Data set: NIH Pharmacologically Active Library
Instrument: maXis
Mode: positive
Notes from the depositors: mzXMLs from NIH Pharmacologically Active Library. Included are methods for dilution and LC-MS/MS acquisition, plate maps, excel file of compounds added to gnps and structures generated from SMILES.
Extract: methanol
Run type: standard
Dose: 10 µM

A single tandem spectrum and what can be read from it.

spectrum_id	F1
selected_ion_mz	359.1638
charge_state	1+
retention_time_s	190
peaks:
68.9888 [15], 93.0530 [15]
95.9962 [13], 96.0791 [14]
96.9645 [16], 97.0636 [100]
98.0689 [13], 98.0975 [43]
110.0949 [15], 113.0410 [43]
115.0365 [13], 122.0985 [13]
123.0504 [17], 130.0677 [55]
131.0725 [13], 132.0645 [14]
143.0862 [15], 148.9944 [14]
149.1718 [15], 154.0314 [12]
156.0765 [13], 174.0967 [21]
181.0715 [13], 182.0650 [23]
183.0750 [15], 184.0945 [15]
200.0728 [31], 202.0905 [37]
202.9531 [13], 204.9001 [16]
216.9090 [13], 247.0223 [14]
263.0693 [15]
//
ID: [M+H]+ of C16H26N2O5S: Cilastatin, CC1(C)CC1C(=O)NC(=CCCCCSCC(N)C(=O)O)C(=O)O, or an isomer much like it.
Fragment ions: m/z 93.0530 C3H9O3+; m/z 96.0791 C6H10N+; m/z 97.0636 C6H9O+; m/z 98.0975 C6H12N+; m/z 110.0949 C7H12N+; m/z 113.0410 C6H9S+; m/z 130.0677 C6H12NS+; m/z 132.0645 C5H10NO3+; m/z 143.0862 C11H11+; m/z 154.0314 C7H8NOS+; m/z 182.0650 C9H12NOS+ (loss of C7H15NO4); m/z 183.0750 C8H11N2O3+ (loss of C8H16O2S); m/z 184.0945 C9H14NO3+ (loss of C7H13NO2S); m/z 200.0728 C9H14NO2S+ (loss of C7H13NO3); m/z 202.0905 C9H16NO2S+ (loss of C7H11NO3); m/z 263.0693 C9H15N2O5S+ (loss of C7H12)
